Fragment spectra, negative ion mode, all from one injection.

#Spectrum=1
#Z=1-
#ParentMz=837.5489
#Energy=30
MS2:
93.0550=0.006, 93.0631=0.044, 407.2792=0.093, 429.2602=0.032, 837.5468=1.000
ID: Ion formula C48H78NaO10-; adduct and structure open. This ion alone may not settle the call. Confidence 0.95. Retention time: 4.9 min.
Peak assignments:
  837.5468 = C48H78NaO10- precursor
  429.2602 = C24H38NaO5-
  407.2792 = C24H39O5-
  93.0550 = C3H9O3-

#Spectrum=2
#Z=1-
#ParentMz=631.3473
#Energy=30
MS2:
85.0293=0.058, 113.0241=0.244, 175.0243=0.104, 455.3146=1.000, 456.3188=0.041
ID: Ion C35H51O10-, likely [M-H]- of C35H52O10; structure open. Confidence 0.89. Retention time: 4.8 min.
Peak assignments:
  455.3146 = C29H43O4-
  175.0243 = C6H7O6-
  113.0241 = C5H5O3-
  85.0293 = C4H5O2-

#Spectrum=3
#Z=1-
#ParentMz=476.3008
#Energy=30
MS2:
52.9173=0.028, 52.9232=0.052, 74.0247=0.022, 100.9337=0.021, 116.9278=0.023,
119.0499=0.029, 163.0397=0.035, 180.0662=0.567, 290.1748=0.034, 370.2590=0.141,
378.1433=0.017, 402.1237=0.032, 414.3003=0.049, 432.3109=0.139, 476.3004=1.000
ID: Ion C27H42NO6-, likely [M-H]- of C27H43NO6; structure open. Class: Carboxylic acids and derivatives. Confidence 0.93. Retention time: 4.8 min.
Peak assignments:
  476.3004 = C27H42NO6- precursor
  432.3109 = C26H42NO4- (CO2 lost)
  414.3003 = C26H40NO3- (CH2O3 lost)
  370.2590 = C20H36NO5-
  290.1748 = C17H24NO3-
  180.0662 = C9H10NO3-
  163.0397 = C9H7O3-
  119.0499 = C8H7O-
Ranked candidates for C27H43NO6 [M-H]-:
  O=C(CCCCCCCC1OC1CCCCCCCCO)NC(Cc1ccc(O)cc1)C(=O)O (in silico) 0.09
  CC(O)CCCCCCC1OC1CCCCCCCC(=O)NC(Cc1ccc(O)cc1)C(=O)O (in silico) 0.04
  something else 0.87

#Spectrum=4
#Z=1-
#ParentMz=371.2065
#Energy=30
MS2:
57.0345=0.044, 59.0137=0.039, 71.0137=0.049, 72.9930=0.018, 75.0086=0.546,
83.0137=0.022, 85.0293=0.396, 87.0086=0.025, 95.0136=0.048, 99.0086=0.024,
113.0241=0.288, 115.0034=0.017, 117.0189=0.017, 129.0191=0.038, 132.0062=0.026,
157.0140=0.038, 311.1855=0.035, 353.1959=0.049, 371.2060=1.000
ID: Ion formula C19H31O7-; adduct and structure open. Confidence 1.00. Retention time: 4.8 min.
Peak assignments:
  371.2060 = C19H31O7- precursor
  353.1959 = C19H29O6- (H2O lost)
  311.1855 = C17H27O5- (C2H4O2 lost)
  157.0140 = C6H5O5-
  129.0191 = C5H5O4-
  113.0241 = C5H5O3-
  99.0086 = C4H3O3-
  95.0136 = C5H3O2-
  87.0086 = C3H3O3-
  85.0293 = C4H5O2-
  83.0137 = C4H3O2-
  75.0086 = C2H3O3-
  71.0137 = C3H3O2-
  59.0137 = C2H3O2-
  57.0345 = C3H5O-

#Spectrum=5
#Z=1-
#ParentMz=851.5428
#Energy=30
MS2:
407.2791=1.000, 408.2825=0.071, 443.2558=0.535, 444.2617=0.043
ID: Ion formula C48H80ClO10-; adduct and structure open. This ion alone may not settle the call. Confidence 0.96. Retention time: 4.9 min.
Peak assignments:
  443.2558 = C24H40ClO5-
  407.2791 = C24H39O5-

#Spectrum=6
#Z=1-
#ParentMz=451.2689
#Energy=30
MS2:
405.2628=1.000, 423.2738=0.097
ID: Ion formula C25H39O7-; adduct and structure open. Confidence 1.00. Retention time: 4.9 min.
Peak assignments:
  423.2738 = C24H39O6- (CO lost)
  405.2628 = C24H37O5- (CH2O2 lost)

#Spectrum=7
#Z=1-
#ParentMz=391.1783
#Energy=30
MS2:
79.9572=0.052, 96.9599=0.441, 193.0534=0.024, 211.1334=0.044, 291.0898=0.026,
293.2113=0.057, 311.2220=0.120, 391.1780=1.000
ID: Ion C18H31O7S-, likely [M-H]- of C18H32O7S; structure open. Confidence 0.93. Retention time: 4.9 min.
Peak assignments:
  391.1780 = C18H31O7S- precursor
  311.2220 = C18H31O4- (SO3 lost)
  293.2113 = C18H29O3- (H2O4S lost)
  291.0898 = C12H19O6S-
  211.1334 = C12H19O3-
  193.0534 = C7H13O4S-
  96.9599 = HO4S-

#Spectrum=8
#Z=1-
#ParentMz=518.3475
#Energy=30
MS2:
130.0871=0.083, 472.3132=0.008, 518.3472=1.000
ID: Ion C30H48NO6-, likely [M-H]- of C30H49NO6; structure open. Confidence 0.98. Retention time: 4.8 min.
Peak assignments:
  518.3472 = C30H48NO6- precursor
  130.0871 = C6H12NO2-

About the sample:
Source: Mus musculus
MS platform: Thermo Orbitrap Exploris 120
Preparation in this study: Ileal contents extracted with 80% methanol-water by vortex and ultrasonication at low temperature; ACQUITY UPLC HSS T3 column; Thermo Orbitrap Exploris 120, DDA, positive and negative HESI modes; QC injected periodically.
Material: ileal contents
Extract: 80% methanol-water
Dose: 24 mg/kg
Time: 8 weeks
Strain: C57BL/6J
Treatment: sodium fluoride (gavage)
Study: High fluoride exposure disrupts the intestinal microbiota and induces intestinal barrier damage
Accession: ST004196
